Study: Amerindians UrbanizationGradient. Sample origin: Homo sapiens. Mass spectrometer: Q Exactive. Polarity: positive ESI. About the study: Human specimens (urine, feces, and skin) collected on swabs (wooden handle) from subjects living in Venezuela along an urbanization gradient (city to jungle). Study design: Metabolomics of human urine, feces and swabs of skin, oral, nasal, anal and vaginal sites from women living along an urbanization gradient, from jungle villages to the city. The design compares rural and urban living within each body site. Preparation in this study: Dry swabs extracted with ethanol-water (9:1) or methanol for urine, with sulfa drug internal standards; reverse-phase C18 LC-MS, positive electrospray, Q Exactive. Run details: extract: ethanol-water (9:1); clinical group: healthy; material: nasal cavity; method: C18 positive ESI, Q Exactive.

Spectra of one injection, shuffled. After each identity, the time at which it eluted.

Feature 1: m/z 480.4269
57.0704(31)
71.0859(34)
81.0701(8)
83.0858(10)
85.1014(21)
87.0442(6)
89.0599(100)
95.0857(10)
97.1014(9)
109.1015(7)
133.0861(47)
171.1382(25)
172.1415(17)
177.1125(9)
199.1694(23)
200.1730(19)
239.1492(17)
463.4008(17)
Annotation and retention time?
Likely formula C26H54O6 ([M+NH4]+, ion C26H58NO6+). Likely class: Organooxygen compounds. Retention 6.0 min.
Possible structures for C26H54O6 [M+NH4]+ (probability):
  2-[2-[2-[2-(2-hexadecoxyethoxy)ethoxy]ethoxy]ethoxy]ethanol, CCCCCCCCCCCCCCCCOCCOCCOCCOCCOCCO, p=48%
  other, p=52%
Annotated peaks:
  57.0704 C4H9+
  71.0859 C5H11+
  81.0701 C6H9+
  83.0858 C6H11+
  85.1014 C6H13+
  87.0442 C4H7O2+
  95.0857 C7H11+
  97.1014 C7H13+
  109.1015 C8H13+
  171.1382 C10H19O2+
  199.1694 C12H23O2+
  239.1492 C10H23O6+
  463.4008 C26H55O6+

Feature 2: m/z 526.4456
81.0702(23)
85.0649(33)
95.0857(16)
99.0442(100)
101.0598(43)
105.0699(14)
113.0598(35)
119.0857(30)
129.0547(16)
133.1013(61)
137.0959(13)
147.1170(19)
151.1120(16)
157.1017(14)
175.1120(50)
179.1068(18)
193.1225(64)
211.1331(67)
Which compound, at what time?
The ion is best explained as C31H60NO5+. Retention 6.5 min.
Annotated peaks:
  81.0702 C6H9+
  85.0649 C5H9O+
  95.0857 C7H11+
  99.0442 C5H7O2+
  101.0598 C5H9O2+
  105.0699 C8H9+
  113.0598 C6H9O2+
  119.0857 C9H11+
  129.0547 C6H9O3+
  137.0959 C9H13O+
  147.1170 C11H15+
  151.1120 C10H15O+
  157.1017 C12H13+
  175.1120 C12H15O+
  179.1068 C11H15O2+
  193.1225 C12H17O2+
  211.1331 C12H19O3+

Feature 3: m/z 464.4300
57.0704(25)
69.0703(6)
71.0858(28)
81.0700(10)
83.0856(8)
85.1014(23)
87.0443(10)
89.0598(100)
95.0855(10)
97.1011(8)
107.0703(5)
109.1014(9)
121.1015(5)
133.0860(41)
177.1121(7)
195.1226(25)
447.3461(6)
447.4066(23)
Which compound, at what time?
Likely formula C26H54O5 ([M+NH4]+, ion C26H58NO5+). Retention 6.3 min.
Possible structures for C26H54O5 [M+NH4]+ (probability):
  2-[2-[2-(2-octadecoxyethoxy)ethoxy]ethoxy]ethanol, CCCCCCCCCCCCCCCCCCOCCOCCOCCOCCO, p=46%
  other, p=54%
Annotated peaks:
  57.0704 C4H9+
  69.0703 C5H9+
  71.0858 C5H11+
  81.0700 C6H9+
  83.0856 C6H11+
  85.1014 C6H13+
  87.0443 C4H7O2+
  95.0855 C7H11+
  97.1011 C7H13+
  107.0703 C4H11O3+
  109.1014 C8H13+
  195.1226 C8H19O5+
  447.4066 C26H55O5+

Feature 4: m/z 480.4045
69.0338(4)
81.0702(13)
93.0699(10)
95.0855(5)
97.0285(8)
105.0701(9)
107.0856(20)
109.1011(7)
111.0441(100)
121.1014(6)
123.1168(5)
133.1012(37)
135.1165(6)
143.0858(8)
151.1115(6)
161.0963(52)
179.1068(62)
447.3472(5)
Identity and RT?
The ion is C29H54NO4+. Retention 6.4 min.
Annotated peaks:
  69.0338 C4H5O+
  81.0702 C6H9+
  93.0699 C7H9+
  95.0855 C7H11+
  97.0285 C5H5O2+
  105.0701 C8H9+
  107.0856 C8H11+
  109.1011 C8H13+
  111.0441 C6H7O2+
  123.1168 C9H15+
  135.1165 C10H15+
  143.0858 C11H11+
  151.1115 C10H15O+
  161.0963 C11H13O+
  179.1068 C11H15O2+

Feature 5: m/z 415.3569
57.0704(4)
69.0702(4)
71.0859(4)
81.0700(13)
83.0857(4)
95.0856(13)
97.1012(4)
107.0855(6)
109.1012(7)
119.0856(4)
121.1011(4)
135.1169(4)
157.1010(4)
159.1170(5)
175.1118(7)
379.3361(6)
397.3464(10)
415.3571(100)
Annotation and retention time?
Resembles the [M+H-H2O]+ spectrum of cholestan-6-oxo-3,5-diol (LMST01010126) (CC(C)CCCC(C)C1CCC2C3CC(=O)C4(O)CC(O)CCC4(C)C3CCC12C, m/z 401.3414); the precursor differs by +CH2. 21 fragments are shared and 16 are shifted. Ion formula C28H47O2+. Probably one more CH2 (methylated form or homolog); the site is not known. The scaffold is a hypothesis. Retention 6.2 min.
Annotated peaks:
  57.0704 C4H9+
  69.0702 C5H9+
  71.0859 C5H11+
  81.0700 C6H9+
  83.0857 C6H11+
  95.0856 C7H11+
  97.1012 C7H13+
  107.0855 C8H11+
  109.1012 C8H13+
  119.0856 C9H11+
  135.1169 C10H15+
  157.1010 C12H13+
  159.1170 C12H15+
  175.1118 C12H15O+
  379.3361 C28H43+
  397.3464 C28H45O+
  415.3571 precursor

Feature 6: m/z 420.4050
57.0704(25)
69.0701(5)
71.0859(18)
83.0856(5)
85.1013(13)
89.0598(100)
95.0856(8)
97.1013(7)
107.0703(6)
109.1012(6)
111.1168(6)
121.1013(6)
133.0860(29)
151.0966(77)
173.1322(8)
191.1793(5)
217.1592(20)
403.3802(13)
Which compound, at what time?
Likely formula C24H50O4 ([M+NH4]+, ion C24H54NO4+). Likely class: Organooxygen compounds. Retention 6.3 min.
Possible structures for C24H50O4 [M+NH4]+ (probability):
  2-[2-(2-octadecoxyethoxy)ethoxy]ethanol, CCCCCCCCCCCCCCCCCCOCCOCCOCCO, p=46%
  CC(C)CCCCCCCCCCCCCCCOCCOCCOCCO (in silico), p=6%
  other, p=48%
Annotated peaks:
  57.0704 C4H9+
  69.0701 C5H9+
  71.0859 C5H11+
  83.0856 C6H11+
  85.1013 C6H13+
  95.0856 C7H11+
  97.1013 C7H13+
  107.0703 C4H11O3+
  109.1012 C8H13+
  111.1168 C8H15+
  151.0966 C6H15O4+
  191.1793 C14H23+
  403.3802 C24H51O4+

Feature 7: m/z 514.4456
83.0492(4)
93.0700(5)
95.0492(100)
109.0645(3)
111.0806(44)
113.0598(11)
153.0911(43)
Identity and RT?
Ion C30H60NO5+; neutral C30H56O5, RDBE 3; structure open. Retention 6.5 min.
Annotated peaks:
  93.0700 C7H9+
  95.0492 C6H7O+
  111.0806 C7H11O+
  113.0598 C6H9O2+
  153.0911 C9H13O2+

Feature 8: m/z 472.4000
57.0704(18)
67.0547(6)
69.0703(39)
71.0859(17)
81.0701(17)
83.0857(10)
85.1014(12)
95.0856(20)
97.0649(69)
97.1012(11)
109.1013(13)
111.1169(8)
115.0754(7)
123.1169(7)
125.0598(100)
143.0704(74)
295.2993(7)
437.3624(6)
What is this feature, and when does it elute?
Likely formula C27H50O5 ([M+NH4]+, ion C27H54NO5+). Likely class: Fatty Acyls. Retention 6.2 min.
Annotated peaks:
  57.0704 C4H9+
  67.0547 C5H7+
  69.0703 C5H9+
  71.0859 C5H11+
  81.0701 C6H9+
  83.0857 C6H11+
  85.1014 C6H13+
  95.0856 C7H11+
  97.0649 C6H9O+
  97.1012 C7H13+
  109.1013 C8H13+
  111.1169 C8H15+
  115.0754 C6H11O2+
  123.1169 C9H15+
  125.0598 C7H9O2+
  143.0704 C7H11O3+
  295.2993 C20H39O+
  437.3624 C27H49O4+

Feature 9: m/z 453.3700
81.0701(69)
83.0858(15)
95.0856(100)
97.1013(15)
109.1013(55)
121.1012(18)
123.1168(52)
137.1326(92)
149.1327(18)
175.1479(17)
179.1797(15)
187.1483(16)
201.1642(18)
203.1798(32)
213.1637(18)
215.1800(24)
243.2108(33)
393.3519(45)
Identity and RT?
The ion is C31H49O2+. Retention 6.4 min.
Annotated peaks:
  81.0701 C6H9+
  83.0858 C6H11+
  95.0856 C7H11+
  97.1013 C7H13+
  109.1013 C8H13+
  123.1168 C9H15+
  137.1326 C10H17+
  149.1327 C11H17+
  175.1479 C13H19+
  179.1797 C13H23+
  187.1483 C14H19+
  201.1642 C15H21+
  203.1798 C15H23+
  213.1637 C16H21+
  215.1800 C16H23+
  243.2108 C18H27+
  393.3519 C29H45+

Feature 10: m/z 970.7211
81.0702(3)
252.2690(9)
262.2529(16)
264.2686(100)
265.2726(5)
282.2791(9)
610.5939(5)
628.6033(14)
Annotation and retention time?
Likely formula C54H99NO13 ([M+H]+, ion C54H100NO13+). Likely class: Sphingolipids. Retention 6.1 min.
Annotated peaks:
  252.2690 C17H34N+
  262.2529 C18H32N+
  264.2686 C18H34N+
  282.2791 C18H36NO+
  610.5939 C42H76NO+
  628.6033 C42H78NO2+

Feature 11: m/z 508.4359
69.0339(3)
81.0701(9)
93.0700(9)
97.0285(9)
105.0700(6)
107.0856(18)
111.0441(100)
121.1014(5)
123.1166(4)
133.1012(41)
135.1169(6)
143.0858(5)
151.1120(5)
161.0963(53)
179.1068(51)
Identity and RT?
Tentative composition C31H58NO4+. Retention 6.8 min.
Annotated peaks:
  81.0701 C6H9+
  93.0700 C7H9+
  97.0285 C5H5O2+
  105.0700 C8H9+
  107.0856 C8H11+
  111.0441 C6H7O2+
  135.1169 C10H15+
  143.0858 C11H11+
  151.1120 C10H15O+
  161.0963 C11H13O+
  179.1068 C11H15O2+

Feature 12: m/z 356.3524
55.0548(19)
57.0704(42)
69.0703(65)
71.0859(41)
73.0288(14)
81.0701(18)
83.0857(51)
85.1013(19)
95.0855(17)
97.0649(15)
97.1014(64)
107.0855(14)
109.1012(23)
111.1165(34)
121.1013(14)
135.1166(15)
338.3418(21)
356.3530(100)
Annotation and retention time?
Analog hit: FA 22:1 | [M+H]+ | delta +17.0265 | +H3N. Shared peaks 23, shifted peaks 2. Ion formula C22H46NO2+. Reads as ammonia added, most simply the ammonium adduct of the same compound. The scaffold is a hypothesis. Retention 6.2 min.
Annotated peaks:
  55.0548 C4H7+
  57.0704 C4H9+
  69.0703 C5H9+
  71.0859 C5H11+
  81.0701 C6H9+
  83.0857 C6H11+
  85.1013 C6H13+
  95.0855 C7H11+
  97.0649 C6H9O+
  97.1014 C7H13+
  107.0855 C8H11+
  109.1012 C8H13+
  111.1165 C8H15+
  135.1166 C10H15+
  338.3418 C22H44NO+
  356.3530 precursor

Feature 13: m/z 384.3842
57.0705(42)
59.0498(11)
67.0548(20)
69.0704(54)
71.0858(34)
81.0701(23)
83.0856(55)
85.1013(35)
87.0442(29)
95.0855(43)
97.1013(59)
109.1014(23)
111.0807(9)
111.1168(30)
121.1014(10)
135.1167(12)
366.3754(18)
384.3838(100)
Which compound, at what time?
Likely formula C24H49NO2 ([M+H]+, ion C24H50NO2+). Retention 6.7 min.
Annotated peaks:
  57.0705 C4H9+
  59.0498 C3H7O+
  67.0548 C5H7+
  69.0704 C5H9+
  71.0858 C5H11+
  81.0701 C6H9+
  83.0856 C6H11+
  85.1013 C6H13+
  87.0442 C4H7O2+
  95.0855 C7H11+
  97.1013 C7H13+
  109.1014 C8H13+
  111.0807 C7H11O+
  111.1168 C8H15+
  135.1167 C10H15+
  384.3838 precursor

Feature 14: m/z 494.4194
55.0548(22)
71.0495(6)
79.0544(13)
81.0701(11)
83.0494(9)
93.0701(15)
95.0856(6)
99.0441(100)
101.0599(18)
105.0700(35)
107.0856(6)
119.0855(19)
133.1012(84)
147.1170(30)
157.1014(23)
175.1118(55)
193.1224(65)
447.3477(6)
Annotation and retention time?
Tentative composition C30H56NO4+. Retention 6.5 min.
Annotated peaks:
  55.0548 C4H7+
  71.0495 C4H7O+
  79.0544 C6H7+
  81.0701 C6H9+
  83.0494 C5H7O+
  93.0701 C7H9+
  95.0856 C7H11+
  99.0441 C5H7O2+
  101.0599 C5H9O2+
  105.0700 C8H9+
  107.0856 C8H11+
  119.0855 C9H11+
  147.1170 C11H15+
  157.1014 C12H13+
  175.1118 C12H15O+
  193.1224 C12H17O2+

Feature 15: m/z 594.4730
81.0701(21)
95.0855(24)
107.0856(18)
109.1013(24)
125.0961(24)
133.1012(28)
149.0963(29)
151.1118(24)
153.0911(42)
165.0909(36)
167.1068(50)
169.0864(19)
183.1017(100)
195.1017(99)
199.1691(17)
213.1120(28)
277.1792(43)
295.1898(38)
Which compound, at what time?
Likely formula C35H60O6 ([M+NH4]+, ion C35H64NO6+). Retention 6.2 min.
Annotated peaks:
  81.0701 C6H9+
  95.0855 C7H11+
  107.0856 C8H11+
  109.1013 C8H13+
  149.0963 C10H13O+
  151.1118 C10H15O+
  153.0911 C9H13O2+
  165.0909 C10H13O2+
  167.1068 C10H15O2+
  169.0864 C9H13O3+
  183.1017 C10H15O3+
  195.1017 C11H15O3+
  199.1691 C12H23O2+
  213.1120 C11H17O4+
  277.1792 C17H25O3+
  295.1898 C17H27O4+

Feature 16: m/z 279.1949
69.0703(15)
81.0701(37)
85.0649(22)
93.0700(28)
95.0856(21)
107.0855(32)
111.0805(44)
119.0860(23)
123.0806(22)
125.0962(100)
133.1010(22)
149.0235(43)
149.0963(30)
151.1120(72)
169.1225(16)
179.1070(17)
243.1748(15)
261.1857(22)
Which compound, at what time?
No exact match. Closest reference: FA 18:3;O ([M+H-H2O]+ 277.2162), shifted by +1.9793 (+O -CH2). 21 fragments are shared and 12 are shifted. That gives C17H27O3+. The scaffold is a hypothesis. Retention 6.5 min.
Annotated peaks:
  69.0703 C5H9+
  81.0701 C6H9+
  85.0649 C5H9O+
  93.0700 C7H9+
  95.0856 C7H11+
  107.0855 C8H11+
  111.0805 C7H11O+
  119.0860 C9H11+
  149.0963 C10H13O+
  151.1120 C10H15O+
  179.1070 C11H15O2+
  243.1748 C17H23O+
  261.1857 C17H25O2+

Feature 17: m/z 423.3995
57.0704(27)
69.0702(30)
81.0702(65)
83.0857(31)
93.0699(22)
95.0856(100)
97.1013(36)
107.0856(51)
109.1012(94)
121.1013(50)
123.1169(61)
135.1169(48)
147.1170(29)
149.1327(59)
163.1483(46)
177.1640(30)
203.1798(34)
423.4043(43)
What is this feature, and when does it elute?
The ion is C31H51+. Retention 6.6 min.
Annotated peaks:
  57.0704 C4H9+
  69.0702 C5H9+
  81.0702 C6H9+
  83.0857 C6H11+
  93.0699 C7H9+
  95.0856 C7H11+
  97.1013 C7H13+
  107.0856 C8H11+
  109.1012 C8H13+
  123.1169 C9H15+
  135.1169 C10H15+
  147.1170 C11H15+
  149.1327 C11H17+
  163.1483 C12H19+
  177.1640 C13H21+
  203.1798 C15H23+

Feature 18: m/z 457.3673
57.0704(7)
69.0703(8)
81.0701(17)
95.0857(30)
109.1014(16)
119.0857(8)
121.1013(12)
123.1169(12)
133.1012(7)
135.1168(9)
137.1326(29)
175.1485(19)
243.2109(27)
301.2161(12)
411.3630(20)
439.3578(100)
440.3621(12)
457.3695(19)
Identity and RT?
Likely formula C30H48O3 ([M+H]+, ion C30H49O3+). Retention 6.0 min.
Annotated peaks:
  57.0704 C4H9+
  69.0703 C5H9+
  81.0701 C6H9+
  95.0857 C7H11+
  109.1014 C8H13+
  119.0857 C9H11+
  123.1169 C9H15+
  135.1168 C10H15+
  137.1326 C10H17+
  175.1485 C13H19+
  243.2109 C18H27+
  301.2161 C20H29O2+
  411.3630 C29H47O+
  439.3578 C30H47O2+
  457.3695 precursor

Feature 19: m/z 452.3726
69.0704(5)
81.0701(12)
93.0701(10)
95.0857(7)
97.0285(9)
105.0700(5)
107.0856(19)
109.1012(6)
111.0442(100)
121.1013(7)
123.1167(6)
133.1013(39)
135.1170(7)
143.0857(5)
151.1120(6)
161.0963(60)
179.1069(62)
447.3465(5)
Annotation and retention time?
Tentative composition C27H50NO4+. Retention 6.1 min.
Annotated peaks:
  69.0704 C5H9+
  81.0701 C6H9+
  93.0701 C7H9+
  95.0857 C7H11+
  97.0285 C5H5O2+
  105.0700 C8H9+
  107.0856 C8H11+
  109.1012 C8H13+
  111.0442 C6H7O2+
  123.1167 C9H15+
  135.1170 C10H15+
  143.0857 C11H11+
  151.1120 C10H15O+
  161.0963 C11H13O+
  179.1069 C11H15O2+

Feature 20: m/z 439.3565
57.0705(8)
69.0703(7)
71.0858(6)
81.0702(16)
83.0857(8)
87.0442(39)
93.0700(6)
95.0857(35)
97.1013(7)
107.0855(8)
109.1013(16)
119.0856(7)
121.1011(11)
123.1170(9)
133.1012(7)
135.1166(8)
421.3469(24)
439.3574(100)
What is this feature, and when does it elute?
The ion is C30H47O2+. Retention 6.1 min.
Annotated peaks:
  57.0705 C4H9+
  69.0703 C5H9+
  71.0858 C5H11+
  81.0702 C6H9+
  83.0857 C6H11+
  87.0442 C4H7O2+
  93.0700 C7H9+
  95.0857 C7H11+
  97.1013 C7H13+
  107.0855 C8H11+
  109.1013 C8H13+
  119.0856 C9H11+
  123.1170 C9H15+
  135.1166 C10H15+
  421.3469 C30H45O+
  439.3574 precursor

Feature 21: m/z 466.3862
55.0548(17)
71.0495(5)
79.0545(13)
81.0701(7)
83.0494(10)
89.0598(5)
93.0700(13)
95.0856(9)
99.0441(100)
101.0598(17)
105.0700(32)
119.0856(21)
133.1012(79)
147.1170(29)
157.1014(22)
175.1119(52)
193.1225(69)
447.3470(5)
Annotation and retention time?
Likely formula C28H48O4 ([M+NH4]+, ion C28H52NO4+). Retention 6.2 min.
Annotated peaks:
  55.0548 C4H7+
  71.0495 C4H7O+
  79.0545 C6H7+
  81.0701 C6H9+
  83.0494 C5H7O+
  93.0700 C7H9+
  95.0856 C7H11+
  99.0441 C5H7O2+
  101.0598 C5H9O2+
  105.0700 C8H9+
  119.0856 C9H11+
  147.1170 C11H15+
  157.1014 C12H13+
  175.1119 C12H15O+
  193.1225 C12H17O2+

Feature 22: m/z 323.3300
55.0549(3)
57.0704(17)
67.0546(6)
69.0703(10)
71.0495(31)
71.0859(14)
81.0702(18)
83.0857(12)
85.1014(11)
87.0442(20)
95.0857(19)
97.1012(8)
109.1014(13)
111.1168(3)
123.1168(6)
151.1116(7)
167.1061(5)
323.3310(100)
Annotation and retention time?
The ion is C22H43O+. Retention 6.2 min.
Annotated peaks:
  55.0549 C4H7+
  57.0704 C4H9+
  67.0546 C5H7+
  69.0703 C5H9+
  71.0495 C4H7O+
  71.0859 C5H11+
  81.0702 C6H9+
  83.0857 C6H11+
  85.1014 C6H13+
  95.0857 C7H11+
  97.1012 C7H13+
  109.1014 C8H13+
  111.1168 C8H15+
  123.1168 C9H15+
  323.3310 precursor

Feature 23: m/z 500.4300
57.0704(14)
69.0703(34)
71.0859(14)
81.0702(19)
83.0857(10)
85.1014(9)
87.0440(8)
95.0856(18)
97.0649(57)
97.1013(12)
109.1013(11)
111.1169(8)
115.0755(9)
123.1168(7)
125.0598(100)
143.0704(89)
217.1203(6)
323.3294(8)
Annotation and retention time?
Formula C29H54O5 ([M+NH4]+), rings plus double bonds: 3. No structure assigned. Retention 6.5 min.
Annotated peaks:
  57.0704 C4H9+
  69.0703 C5H9+
  71.0859 C5H11+
  81.0702 C6H9+
  83.0857 C6H11+
  85.1014 C6H13+
  87.0440 C4H7O2+
  95.0856 C7H11+
  97.0649 C6H9O+
  97.1013 C7H13+
  109.1013 C8H13+
  111.1169 C8H15+
  115.0755 C6H11O2+
  123.1168 C9H15+
  125.0598 C7H9O2+
  143.0704 C7H11O3+

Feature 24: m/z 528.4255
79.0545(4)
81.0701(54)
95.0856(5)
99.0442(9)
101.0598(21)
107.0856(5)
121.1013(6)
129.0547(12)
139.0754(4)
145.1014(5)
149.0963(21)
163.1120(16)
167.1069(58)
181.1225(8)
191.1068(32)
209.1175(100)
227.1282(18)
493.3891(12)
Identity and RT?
Likely formula C30H54O6 ([M+NH4]+, ion C30H58NO6+). Retention 6.1 min.
Annotated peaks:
  79.0545 C6H7+
  81.0701 C6H9+
  95.0856 C7H11+
  99.0442 C5H7O2+
  101.0598 C5H9O2+
  107.0856 C8H11+
  129.0547 C6H9O3+
  139.0754 C8H11O2+
  145.1014 C11H13+
  149.0963 C10H13O+
  163.1120 C11H15O+
  167.1069 C10H15O2+
  181.1225 C11H17O2+
  191.1068 C12H15O2+
  209.1175 C12H17O3+
  227.1282 C12H19O4+
  493.3891 C30H53O5+

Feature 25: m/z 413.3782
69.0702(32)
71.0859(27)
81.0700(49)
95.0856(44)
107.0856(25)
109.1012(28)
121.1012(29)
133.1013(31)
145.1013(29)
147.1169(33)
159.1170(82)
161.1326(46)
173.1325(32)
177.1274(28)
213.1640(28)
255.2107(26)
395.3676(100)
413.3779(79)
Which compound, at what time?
The ion is C29H49O+. Likely class: Steroids and steroid derivatives. Retention 6.3 min.
Annotated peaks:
  69.0702 C5H9+
  71.0859 C5H11+
  81.0700 C6H9+
  95.0856 C7H11+
  107.0856 C8H11+
  109.1012 C8H13+
  145.1013 C11H13+
  147.1169 C11H15+
  159.1170 C12H15+
  161.1326 C12H17+
  173.1325 C13H17+
  177.1274 C12H17O+
  213.1640 C16H21+
  255.2107 C19H27+
  395.3676 C29H47+
  413.3779 precursor

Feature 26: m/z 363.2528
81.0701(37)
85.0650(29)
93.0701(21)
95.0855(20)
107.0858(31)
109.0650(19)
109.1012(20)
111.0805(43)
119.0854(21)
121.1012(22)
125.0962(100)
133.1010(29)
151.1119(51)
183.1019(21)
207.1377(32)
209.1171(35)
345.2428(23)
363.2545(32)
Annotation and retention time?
The ion is C22H35O4+. Retention 6.4 min.
Annotated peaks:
  81.0701 C6H9+
  85.0650 C5H9O+
  93.0701 C7H9+
  95.0855 C7H11+
  107.0858 C8H11+
  109.0650 C7H9O+
  109.1012 C8H13+
  111.0805 C7H11O+
  119.0854 C9H11+
  151.1119 C10H15O+
  183.1019 C10H15O3+
  207.1377 C13H19O2+
  209.1171 C12H17O3+
  345.2428 C22H33O3+
  363.2545 precursor

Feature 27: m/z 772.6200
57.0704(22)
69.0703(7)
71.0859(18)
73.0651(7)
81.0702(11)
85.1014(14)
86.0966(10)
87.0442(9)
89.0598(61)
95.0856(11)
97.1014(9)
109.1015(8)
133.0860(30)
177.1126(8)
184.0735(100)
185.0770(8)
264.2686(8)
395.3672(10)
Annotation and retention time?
ether phosphatidylcholine; PC O-36:2; C44H86NO7P; [M+H]+. Retention 6.2 min.
Annotated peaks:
  57.0704 C4H9+
  69.0703 C5H9+
  71.0859 C5H11+
  73.0651 C4H9O+
  81.0702 C6H9+
  85.1014 C6H13+
  86.0966 C5H12N+
  87.0442 C4H7O2+
  95.0856 C7H11+
  97.1014 C7H13+
  109.1015 C8H13+
  184.0735 C5H15NO4P+
  264.2686 C18H34N+
  395.3672 C29H47+
